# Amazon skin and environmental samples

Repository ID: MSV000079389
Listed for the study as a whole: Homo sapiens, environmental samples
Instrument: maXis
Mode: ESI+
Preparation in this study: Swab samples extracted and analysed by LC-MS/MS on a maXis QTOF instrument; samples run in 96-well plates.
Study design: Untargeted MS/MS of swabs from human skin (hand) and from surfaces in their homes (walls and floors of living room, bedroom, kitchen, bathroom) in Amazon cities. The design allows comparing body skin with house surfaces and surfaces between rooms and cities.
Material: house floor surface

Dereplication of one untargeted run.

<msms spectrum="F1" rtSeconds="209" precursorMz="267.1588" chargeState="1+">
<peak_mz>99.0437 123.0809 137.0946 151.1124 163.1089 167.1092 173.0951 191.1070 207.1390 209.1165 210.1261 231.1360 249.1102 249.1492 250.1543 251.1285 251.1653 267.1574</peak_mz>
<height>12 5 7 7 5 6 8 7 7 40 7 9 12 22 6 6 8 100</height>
<assignment>"C5H7O2+" "C8H11O+" "" "C10H15O+" "" "" "C12H13O+ (loss of C3H10O3)" "C12H15O2+ (loss of C3H8O2)" "C13H19O2+ (loss of C2H4O2)" "C12H17O3+ (loss of C3H6O)" "C12H18O3+•" "" "" "C15H21O3+ (loss of H2O)" "" "C14H19O4+ (loss of CH4)" "" "C15H23O4+ (precursor)"</assignment>
</msms>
Ion formula C15H23O4+; adduct and structure open. Estimated probability 0.99.

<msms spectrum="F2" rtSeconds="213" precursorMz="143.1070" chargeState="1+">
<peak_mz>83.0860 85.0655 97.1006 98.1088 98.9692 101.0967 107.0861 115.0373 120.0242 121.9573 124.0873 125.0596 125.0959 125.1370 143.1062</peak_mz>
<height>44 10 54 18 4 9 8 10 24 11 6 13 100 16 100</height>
<assignment>"C6H11+ (loss of C2H4O2)" "C5H9O+ (loss of C3H6O)" "C7H13+ (loss of CH2O2)" "" "" "C6H13O+ (loss of C2H2O)" "C8H11+ (loss of 2 H2O)" "" "" "" "" "" "C8H13O+ (loss of H2O)" "" "C8H15O2+ (precursor)"</assignment>
</msms>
Ion formula C8H15O2+; adduct and structure open. Estimated probability 0.92.

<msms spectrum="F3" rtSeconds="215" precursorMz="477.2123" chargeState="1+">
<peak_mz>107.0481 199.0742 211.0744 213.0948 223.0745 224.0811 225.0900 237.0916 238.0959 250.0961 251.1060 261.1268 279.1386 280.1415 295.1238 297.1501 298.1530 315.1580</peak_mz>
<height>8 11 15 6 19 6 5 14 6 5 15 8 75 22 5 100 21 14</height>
<assignment>"" "C13H11O2+" "C14H11O2+" "" "C15H11O2+" "" "C15H13O2+" "C16H13O2+" "" "" "C17H15O2+" "C19H17O+" "C19H19O2+" "" "" "C19H21O3+" "" "C19H23O4+"</assignment>
</msms>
C25H33O9+; most likely C25H32O9 as [M+H]+. No structure assigned. Estimated probability 0.96.

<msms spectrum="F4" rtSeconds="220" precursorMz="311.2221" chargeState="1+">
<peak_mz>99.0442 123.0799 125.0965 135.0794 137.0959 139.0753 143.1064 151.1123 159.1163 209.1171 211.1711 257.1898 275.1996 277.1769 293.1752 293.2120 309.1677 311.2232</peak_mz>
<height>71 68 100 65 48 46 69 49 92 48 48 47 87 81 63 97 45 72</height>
<assignment>"C5H7O2+" "C8H11O+" "C8H13O+" "" "C9H13O+" "C8H11O2+" "C8H15O2+" "C10H15O+" "C12H15+" "C12H17O3+" "" "C18H25O+ (loss of 3 H2O)" "C18H27O2+ (loss of 2 H2O)" "" "" "C18H29O3+ (loss of H2O)" "" "C18H31O4+ (precursor)"</assignment>
</msms>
Ion formula C18H31O4+; adduct and structure open. Estimated probability 0.98.

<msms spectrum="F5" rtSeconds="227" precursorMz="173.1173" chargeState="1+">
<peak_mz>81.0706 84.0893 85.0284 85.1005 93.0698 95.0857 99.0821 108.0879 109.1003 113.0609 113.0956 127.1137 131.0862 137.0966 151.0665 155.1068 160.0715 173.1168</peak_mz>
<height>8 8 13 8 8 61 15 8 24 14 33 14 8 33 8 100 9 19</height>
<assignment>"C6H9+ (loss of C3H8O3)" "" "C4H5O2+ (loss of C5H12O)" "C6H13+ (loss of C3H4O3)" "C7H9+ (loss of C2H8O3)" "C7H11+ (loss of C2H6O3)" "" "" "C8H13+ (loss of CH2O2 + H2O)" "" "C7H13O+ (loss of C2H4O2)" "" "" "C9H13O+ (loss of 2 H2O)" "" "C9H15O2+ (loss of H2O)" "" "C9H17O3+ (precursor)"</assignment>
</msms>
Ion formula C9H17O3+; adduct and structure open. Estimated probability 1.00.

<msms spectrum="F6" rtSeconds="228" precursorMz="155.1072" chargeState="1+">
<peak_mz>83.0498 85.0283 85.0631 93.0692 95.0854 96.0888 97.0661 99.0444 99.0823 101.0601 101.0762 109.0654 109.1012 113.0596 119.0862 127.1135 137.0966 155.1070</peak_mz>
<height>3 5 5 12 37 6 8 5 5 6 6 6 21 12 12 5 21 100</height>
<assignment>"C5H7O+ (loss of C4H8O)" "C4H5O2+ (loss of C5H10)" "" "C7H9+ (loss of C2H6O2)" "C7H11+ (loss of C2H4O2)" "" "" "C5H7O2+ (loss of C4H8)" "" "C5H9O2+ (loss of C4H6)" "" "C7H9O+ (loss of C2H6O)" "C8H13+ (loss of CH2O2)" "C6H9O2+ (loss of C3H6)" "C9H11+ (loss of 2 H2O)" "" "C9H13O+ (loss of H2O)" "C9H15O2+ (precursor)"</assignment>
</msms>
Ion formula C9H15O2+; adduct and structure open. Estimated probability 1.00.

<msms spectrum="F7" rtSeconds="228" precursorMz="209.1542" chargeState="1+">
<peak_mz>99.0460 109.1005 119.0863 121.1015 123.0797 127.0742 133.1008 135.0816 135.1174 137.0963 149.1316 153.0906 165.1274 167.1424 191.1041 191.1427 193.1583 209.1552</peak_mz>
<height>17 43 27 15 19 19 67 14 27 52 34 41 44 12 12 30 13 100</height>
<assignment>"" "C8H13+" "C9H11+ (loss of C4H10O2)" "C9H13+ (loss of C4H8O2)" "C8H11O+ (loss of C5H10O)" "" "C10H13+ (loss of C3H8O2)" "" "C10H15+ (loss of C3H6O2)" "C9H13O+ (loss of C4H8O)" "C11H17+ (loss of C2H4O2)" "C9H13O2+ (loss of C4H8)" "C11H17O+ (loss of C2H4O)" "C11H19O+ (loss of C2H2O)" "" "C13H19O+ (loss of H2O)" "" "C13H21O2+ (precursor)"</assignment>
</msms>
Ion formula C13H21O2+; adduct and structure open. Estimated probability 1.00.

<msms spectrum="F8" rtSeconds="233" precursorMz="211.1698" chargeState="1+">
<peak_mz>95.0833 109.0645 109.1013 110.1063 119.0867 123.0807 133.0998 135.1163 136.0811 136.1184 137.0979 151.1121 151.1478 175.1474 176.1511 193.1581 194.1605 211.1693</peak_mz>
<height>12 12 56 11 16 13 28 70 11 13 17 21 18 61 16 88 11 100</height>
<assignment>"" "C7H9O+" "C8H13+" "" "" "C8H11O+ (loss of C5H12O)" "" "C10H15+ (loss of C3H8O2)" "" "" "" "C10H15O+ (loss of C3H8O)" "C11H19+ (loss of C2H4O2)" "C13H19+ (loss of 2 H2O)" "" "C13H21O+ (loss of H2O)" "" "C13H23O2+ (precursor)"</assignment>
</msms>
C13H23O2+; most likely C13H22O2 as [M+H]+. No structure assigned. Estimated probability 0.95.

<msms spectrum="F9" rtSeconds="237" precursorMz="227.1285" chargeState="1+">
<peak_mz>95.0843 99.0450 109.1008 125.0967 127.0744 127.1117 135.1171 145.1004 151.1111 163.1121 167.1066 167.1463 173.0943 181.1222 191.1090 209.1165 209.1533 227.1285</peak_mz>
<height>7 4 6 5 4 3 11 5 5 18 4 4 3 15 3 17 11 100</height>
<assignment>"" "C5H7O2+" "C8H13+" "C8H13O+" "C7H11O2+" "C8H15O+" "C10H15+ (loss of C2H4O4)" "C11H13+ (loss of CH6O4)" "C10H15O+ (loss of C2H4O3)" "C11H15O+ (loss of CH2O2 + H2O)" "C10H15O2+ (loss of C2H4O2)" "" "" "C11H17O2+ (loss of CH2O2)" "" "C12H17O3+ (loss of H2O)" "" "C12H19O4+ (precursor)"</assignment>
</msms>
Ion formula C12H19O4+; adduct and structure open. Estimated probability 1.00.

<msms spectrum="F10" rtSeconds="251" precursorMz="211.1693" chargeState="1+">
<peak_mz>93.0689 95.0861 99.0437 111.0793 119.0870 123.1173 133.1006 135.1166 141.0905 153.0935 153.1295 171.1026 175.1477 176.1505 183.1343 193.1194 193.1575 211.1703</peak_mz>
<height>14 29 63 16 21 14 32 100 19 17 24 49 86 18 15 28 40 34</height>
<assignment>"C7H9+" "C7H11+" "C5H7O2+" "" "" "C9H15+ (loss of C4H8O2)" "C10H13+ (loss of C3H10O2)" "C10H15+ (loss of C3H8O2)" "C8H13O2+ (loss of C5H10)" "" "" "" "C13H19+ (loss of 2 H2O)" "" "" "" "C13H21O+ (loss of H2O)" "C13H23O2+ (precursor)"</assignment>
</msms>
Ion formula C13H23O2+; adduct and structure open. Estimated probability 0.99.

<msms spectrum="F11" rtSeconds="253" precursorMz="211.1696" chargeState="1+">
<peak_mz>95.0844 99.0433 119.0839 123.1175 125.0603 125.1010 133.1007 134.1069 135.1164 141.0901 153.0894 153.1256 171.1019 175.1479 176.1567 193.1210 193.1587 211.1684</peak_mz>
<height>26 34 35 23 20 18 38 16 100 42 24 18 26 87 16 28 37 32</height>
<assignment>"" "C5H7O2+" "" "C9H15+ (loss of C4H8O2)" "C7H9O2+ (loss of C6H14)" "" "C10H13+ (loss of C3H10O2)" "" "C10H15+ (loss of C3H8O2)" "C8H13O2+ (loss of C5H10)" "" "" "" "C13H19+ (loss of 2 H2O)" "C13H20+•" "" "C13H21O+ (loss of H2O)" "C13H23O2+ (precursor)"</assignment>
</msms>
Ion formula C13H23O2+; adduct and structure open. Estimated probability 0.99.
Candidates for C13H22O2 [M+H]+, with the chance of each: Octahydro-2,5,5,8a-tetramethyl-7H-1-benzopyran-7-one, CC1CCC2C(C)(C)CC(=O)CC2(C)O1 13%; 2,6,6,10-tetramethyl-1-oxaspiro[4.5]decan-9-one, CC1CCC2(O1)C(C)C(=O)CCC2(C)C 3%; none of these 84%

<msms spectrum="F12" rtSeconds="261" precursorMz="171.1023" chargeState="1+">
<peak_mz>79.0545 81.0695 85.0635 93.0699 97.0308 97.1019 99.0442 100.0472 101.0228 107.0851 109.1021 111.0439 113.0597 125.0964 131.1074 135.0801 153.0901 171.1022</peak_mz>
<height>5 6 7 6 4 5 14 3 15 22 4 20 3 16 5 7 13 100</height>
<assignment>"C6H7+ (loss of C3H8O3)" "C6H9+ (loss of C3H6O3)" "" "C7H9+ (loss of C2H6O3)" "" "C7H13+ (loss of C2H2O3)" "C5H7O2+ (loss of C4H8O)" "" "C4H5O3+ (loss of C5H10)" "C8H11+ (loss of CH2O2 + H2O)" "C8H13+ (loss of CH2O3)" "C6H7O2+ (loss of C3H8O)" "C6H9O2+ (loss of C3H6O)" "C8H13O+ (loss of CH2O2)" "" "C9H11O+ (loss of 2 H2O)" "C9H13O2+ (loss of H2O)" "C9H15O3+ (precursor)"</assignment>
</msms>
Ion formula C9H15O3+; adduct and structure open. Estimated probability 1.00.

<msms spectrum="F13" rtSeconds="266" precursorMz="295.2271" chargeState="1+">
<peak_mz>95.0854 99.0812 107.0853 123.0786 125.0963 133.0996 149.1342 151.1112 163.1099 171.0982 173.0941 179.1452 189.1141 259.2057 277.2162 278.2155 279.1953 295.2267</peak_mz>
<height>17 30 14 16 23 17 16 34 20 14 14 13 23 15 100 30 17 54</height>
<assignment>"C7H11+" "C6H11O+" "C8H11+" "" "C8H13O+" "" "" "C10H15O+" "" "" "" "" "" "C18H27O+ (loss of 2 H2O)" "C18H29O2+ (loss of H2O)" "" "C17H27O3+ (loss of CH4)" "C18H31O3+ (precursor)"</assignment>
</msms>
Ion formula C18H31O3+; adduct and structure open. Estimated probability 1.00.

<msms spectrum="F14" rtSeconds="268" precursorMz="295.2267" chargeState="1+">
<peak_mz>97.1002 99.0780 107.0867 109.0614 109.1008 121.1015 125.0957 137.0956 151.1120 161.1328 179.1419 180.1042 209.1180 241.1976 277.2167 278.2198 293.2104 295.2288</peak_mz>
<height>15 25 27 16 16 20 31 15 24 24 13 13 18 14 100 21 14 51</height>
<assignment>"C7H13+" "" "" "" "C8H13+" "C9H13+" "C8H13O+" "C9H13O+" "C10H15O+" "C12H17+" "C12H19O+" "" "C12H17O3+ (loss of C6H14)" "" "C18H29O2+ (loss of H2O)" "" "" "C18H31O3+ (precursor)"</assignment>
</msms>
Ion formula C18H31O3+; adduct and structure open. Estimated probability 0.99.

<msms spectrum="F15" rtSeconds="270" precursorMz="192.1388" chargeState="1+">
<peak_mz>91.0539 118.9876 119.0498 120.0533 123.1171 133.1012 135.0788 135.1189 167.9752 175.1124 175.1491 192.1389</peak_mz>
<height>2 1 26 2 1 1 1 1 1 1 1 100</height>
<assignment>"C7H7+" "" "C8H7O+ (loss of C4H11N)" "" "" "" "" "" "" "" "" "C12H18NO+ (precursor)"</assignment>
</msms>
Ion formula C12H18NO+; adduct and structure open. Estimated probability 1.00.

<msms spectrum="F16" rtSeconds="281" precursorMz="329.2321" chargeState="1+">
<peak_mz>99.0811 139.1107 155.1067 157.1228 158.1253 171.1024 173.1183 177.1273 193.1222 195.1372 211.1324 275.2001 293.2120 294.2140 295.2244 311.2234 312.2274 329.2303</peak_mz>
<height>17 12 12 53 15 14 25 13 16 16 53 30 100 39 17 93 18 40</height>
<assignment>"C6H11O+" "C9H15O+" "C9H15O2+" "C9H17O2+" "" "C9H15O3+" "C9H17O3+" "C12H17O+" "" "C12H19O2+" "C12H19O3+" "C18H27O2+ (loss of 3 H2O)" "C18H29O3+ (loss of 2 H2O)" "" "" "C18H31O4+ (loss of H2O)" "" "C18H33O5+ (precursor)"</assignment>
</msms>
C18H33O5+; most likely C18H32O5 as [M+H]+. No structure assigned. Estimated probability 0.82.

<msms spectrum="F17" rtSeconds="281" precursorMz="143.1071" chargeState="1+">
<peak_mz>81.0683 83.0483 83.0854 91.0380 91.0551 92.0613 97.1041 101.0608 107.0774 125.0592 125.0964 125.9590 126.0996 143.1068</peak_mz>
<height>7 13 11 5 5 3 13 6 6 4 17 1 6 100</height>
<assignment>"" "C5H7O+ (loss of C3H8O)" "C6H11+ (loss of C2H4O2)" "" "C7H7+ (loss of CH8O2)" "C7H8+•" "" "" "" "" "C8H13O+ (loss of H2O)" "" "" "C8H15O2+ (precursor)"</assignment>
</msms>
Ion formula C8H15O2+; adduct and structure open. Estimated probability 1.00.

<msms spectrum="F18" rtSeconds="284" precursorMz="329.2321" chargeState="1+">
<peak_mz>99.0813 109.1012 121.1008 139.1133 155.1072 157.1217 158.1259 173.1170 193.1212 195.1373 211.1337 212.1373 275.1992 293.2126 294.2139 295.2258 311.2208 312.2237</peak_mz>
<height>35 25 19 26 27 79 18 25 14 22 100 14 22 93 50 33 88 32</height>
<assignment>"C6H11O+" "C8H13+" "C9H13+" "" "C9H15O2+" "C9H17O2+" "" "C9H17O3+" "" "C12H19O2+" "C12H19O3+" "" "C18H27O2+ (loss of 3 H2O)" "C18H29O3+ (loss of 2 H2O)" "" "" "C18H31O4+ (loss of H2O)" ""</assignment>
</msms>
C18H33O5+; most likely C18H32O5 as [M+H]+. No structure assigned. Estimated probability 0.82.

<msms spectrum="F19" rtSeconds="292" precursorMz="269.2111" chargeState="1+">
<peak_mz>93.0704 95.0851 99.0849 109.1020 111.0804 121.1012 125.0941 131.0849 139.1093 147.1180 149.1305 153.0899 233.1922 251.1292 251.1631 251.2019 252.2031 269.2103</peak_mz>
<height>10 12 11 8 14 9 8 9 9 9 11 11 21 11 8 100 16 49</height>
<assignment>"C7H9+" "C7H11+" "" "C8H13+" "C7H11O+" "C9H13+" "" "C10H11+" "" "" "" "" "" "" "" "C16H27O2+ (loss of H2O)" "" "C16H29O3+ (precursor)"</assignment>
</msms>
Ion formula C16H29O3+; adduct and structure open. Estimated probability 0.96.
Candidates for C16H28O3 [M+H]+, with the chance of each: 2-heptyl-6-hydroxy-2,3,6,7,8,9-hexahydrooxecin-10-one, CCCCCCCC1CC=CC(O)CCCC(=O)O1 20%; 7,18-dioxabicyclo[15.1.0]octadecan-8-one, O=C1CCCCCCCCC2OC2CCCCCO1 3%; none of these 77%

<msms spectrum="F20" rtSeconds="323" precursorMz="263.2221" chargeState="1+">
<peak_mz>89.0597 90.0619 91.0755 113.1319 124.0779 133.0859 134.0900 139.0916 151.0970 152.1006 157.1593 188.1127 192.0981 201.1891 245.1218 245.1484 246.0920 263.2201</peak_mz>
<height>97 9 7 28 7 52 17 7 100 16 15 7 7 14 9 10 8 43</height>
<assignment>"" "" "C4H11O2+" "C8H17+" "" "" "" "" "C6H15O4+" "" "C10H21O+" "" "" "" "" "" "" "C14H31O4+ (precursor)"</assignment>
</msms>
C14H31O4+; most likely C14H30O4 as [M+H]+. No structure assigned. Class: Organooxygen compounds. Estimated probability 0.94.
Candidates for C14H30O4 [M+H]+, with the chance of each: 2-[2-(2-octoxyethoxy)ethoxy]ethanol, CCCCCCCCOCCOCCOCCO 50%; 2-[2-[2-(2-ethylhexoxy)ethoxy]ethoxy]ethanol, CCCCC(CC)COCCOCCOCCO 4%; none of these 46%

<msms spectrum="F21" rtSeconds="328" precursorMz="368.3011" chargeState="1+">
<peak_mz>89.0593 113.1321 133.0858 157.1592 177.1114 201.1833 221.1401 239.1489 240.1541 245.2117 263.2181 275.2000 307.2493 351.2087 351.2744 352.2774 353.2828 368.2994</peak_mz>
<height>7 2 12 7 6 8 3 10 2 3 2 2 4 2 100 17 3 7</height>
<assignment>"C4H9O2+" "" "C6H13O3+" "C10H21O+" "C8H17O4+" "" "" "C10H23O6+" "" "" "" "" "C16H35O5+ (loss of C2H7NO)" "" "C18H39O6+ (loss of NH3)" "" "" "C18H42NO6+ (precursor)"</assignment>
</msms>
C18H42NO6+; most likely C18H38O6 as [M+NH4]+. No structure assigned. Estimated probability 0.98.
Candidates for C18H38O6 [M+NH4]+, with the chance of each: 3,6,9,12,15-Pentaoxatricosan-1-ol, CCCCCCCCOCCOCCOCCOCCOCCO 27%; CCC(C)CCCCOCCOCCOCCOCCOCCO 8%; CC(C)CCCCCOCCOCCOCCOCCOCCO 5%; CCCCC(C)CCOCCOCCOCCOCCOCCO 4%; none of these 56%

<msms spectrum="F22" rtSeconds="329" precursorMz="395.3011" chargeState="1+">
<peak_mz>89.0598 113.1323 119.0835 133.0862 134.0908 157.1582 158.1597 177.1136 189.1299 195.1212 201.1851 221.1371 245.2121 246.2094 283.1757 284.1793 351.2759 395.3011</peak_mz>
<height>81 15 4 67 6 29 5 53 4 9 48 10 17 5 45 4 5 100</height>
<assignment>"C4H9O2+" "C8H17+" "" "C6H13O3+" "" "C10H21O+" "" "" "" "" "C12H25O2+" "C10H21O5+" "C14H29O3+" "" "C12H27O7+" "" "C18H39O6+ (loss of C2H4O)" "C20H43O7+ (precursor)"</assignment>
</msms>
C20H43O7+; most likely C20H42O7 as [M+H]+. No structure assigned. Class: Organooxygen compounds. Estimated probability 0.99.
Candidates for C20H42O7 [M+H]+, with the chance of each: CCCCCCCCOCCOCCOCCOCCOCCOCCO 27%; none of these 73%

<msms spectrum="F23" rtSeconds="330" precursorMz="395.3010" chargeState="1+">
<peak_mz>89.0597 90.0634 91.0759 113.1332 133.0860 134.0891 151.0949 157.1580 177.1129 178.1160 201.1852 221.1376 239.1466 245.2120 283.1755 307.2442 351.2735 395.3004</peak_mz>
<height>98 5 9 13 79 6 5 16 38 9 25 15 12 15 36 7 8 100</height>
<assignment>"C4H9O2+" "" "C4H11O2+" "C8H17+" "C6H13O3+" "" "" "C10H21O+" "C8H17O4+" "" "C12H25O2+" "C10H21O5+" "" "C14H29O3+" "C12H27O7+" "" "C18H39O6+ (loss of C2H4O)" "C20H43O7+ (precursor)"</assignment>
</msms>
C20H43O7+; most likely C20H42O7 as [M+H]+. No structure assigned. Estimated probability 0.98.
Candidates for C20H42O7 [M+H]+, with the chance of each: CCCCCCCCOCCOCCOCCOCCOCCOCCO 27%; none of these 73%

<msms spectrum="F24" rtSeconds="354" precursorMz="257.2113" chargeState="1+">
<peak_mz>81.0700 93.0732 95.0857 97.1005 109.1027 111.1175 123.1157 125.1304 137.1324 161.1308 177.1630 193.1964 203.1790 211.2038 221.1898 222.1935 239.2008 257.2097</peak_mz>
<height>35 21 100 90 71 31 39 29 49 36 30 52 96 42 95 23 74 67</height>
<assignment>"C6H9+" "" "C7H11+" "C7H13+" "" "C8H15+" "" "" "C10H17+" "" "C13H21+ (loss of C2H8O3)" "C14H25+ (loss of CH2O2 + H2O)" "C15H23+ (loss of 3 H2O)" "" "C15H25O+ (loss of 2 H2O)" "" "C15H27O2+ (loss of H2O)" "C15H29O3+ (precursor)"</assignment>
</msms>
Ion formula C15H29O3+; adduct and structure open. Estimated probability 0.99.

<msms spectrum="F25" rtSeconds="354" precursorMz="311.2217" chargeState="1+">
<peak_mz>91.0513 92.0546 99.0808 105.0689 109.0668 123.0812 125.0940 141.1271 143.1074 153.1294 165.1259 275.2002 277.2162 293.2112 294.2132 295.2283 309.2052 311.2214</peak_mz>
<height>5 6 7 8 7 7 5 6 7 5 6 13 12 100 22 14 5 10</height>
<assignment>"" "" "C6H11O+" "C8H9+" "" "C8H11O+" "" "C9H17O+" "C8H15O2+" "" "" "C18H27O2+ (loss of 2 H2O)" "" "C18H29O3+ (loss of H2O)" "" "" "" "C18H31O4+ (precursor)"</assignment>
</msms>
Ion formula C18H31O4+; adduct and structure open. Estimated probability 0.99.

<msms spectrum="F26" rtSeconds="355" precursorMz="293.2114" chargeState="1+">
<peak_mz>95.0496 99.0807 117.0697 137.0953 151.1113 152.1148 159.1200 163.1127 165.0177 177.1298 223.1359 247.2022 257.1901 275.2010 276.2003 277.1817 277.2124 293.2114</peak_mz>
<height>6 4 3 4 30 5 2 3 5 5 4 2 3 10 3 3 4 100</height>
<assignment>"C6H7O+" "C6H11O+" "C9H9+" "C9H13O+" "C10H15O+" "" "" "C11H15O+" "" "" "" "" "C18H25O+ (loss of 2 H2O)" "C18H27O2+ (loss of H2O)" "" "C17H25O3+ (loss of CH4)" "" "C18H29O3+ (precursor)"</assignment>
</msms>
Ion formula C18H29O3+; adduct and structure open. Estimated probability 0.98.
Candidates for C18H28O3 [M+H]+, with the chance of each: 12,13(S)-EOTrE, CCC=CCC1OC1=CC=CCCCCCCCC(=O)O 10%; Mueggelone, CCC=CCC1OC1C=CC1CCCCCCCC(=O)O1 9%; none of these 81%

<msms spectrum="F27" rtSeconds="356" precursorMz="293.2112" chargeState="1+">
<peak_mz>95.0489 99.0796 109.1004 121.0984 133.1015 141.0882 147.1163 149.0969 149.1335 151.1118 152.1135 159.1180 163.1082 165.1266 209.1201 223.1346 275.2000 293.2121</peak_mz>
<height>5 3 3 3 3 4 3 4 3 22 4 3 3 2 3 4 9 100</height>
<assignment>"C6H7O+" "C6H11O+" "C8H13+" "" "C10H13+" "" "C11H15+" "C10H13O+" "C11H17+" "C10H15O+" "" "" "" "C11H17O+" "" "" "C18H27O2+ (loss of H2O)" "C18H29O3+ (precursor)"</assignment>
</msms>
Ion formula C18H29O3+; adduct and structure open. Estimated probability 0.99.

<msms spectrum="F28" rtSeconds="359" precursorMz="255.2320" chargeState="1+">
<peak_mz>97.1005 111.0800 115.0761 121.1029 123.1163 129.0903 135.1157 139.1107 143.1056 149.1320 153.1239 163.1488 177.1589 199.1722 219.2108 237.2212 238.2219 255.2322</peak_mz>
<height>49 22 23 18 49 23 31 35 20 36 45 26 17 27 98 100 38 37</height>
<assignment>"C7H13+" "C7H11O+" "C6H11O2+" "" "C9H15+" "C7H13O2+" "" "C9H15O+" "C8H15O2+" "" "" "" "" "" "C16H27+ (loss of 2 H2O)" "C16H29O+ (loss of H2O)" "" "C16H31O2+ (precursor)"</assignment>
</msms>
Ion formula C16H31O2+; adduct and structure open. Estimated probability 1.00.

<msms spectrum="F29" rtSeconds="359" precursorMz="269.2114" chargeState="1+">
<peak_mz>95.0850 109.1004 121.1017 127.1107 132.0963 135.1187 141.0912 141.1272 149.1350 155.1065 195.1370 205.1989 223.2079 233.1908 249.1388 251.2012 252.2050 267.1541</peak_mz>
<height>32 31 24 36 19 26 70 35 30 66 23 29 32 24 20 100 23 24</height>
<assignment>"C7H11+" "C8H13+" "C9H13+" "C8H15O+" "" "" "C8H13O2+" "C9H17O+" "" "C9H15O2+" "C12H19O2+ (loss of C4H10O)" "" "" "C16H25O+ (loss of 2 H2O)" "" "C16H27O2+ (loss of H2O)" "" ""</assignment>
</msms>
Ion formula C16H29O3+; adduct and structure open. Estimated probability 0.97.
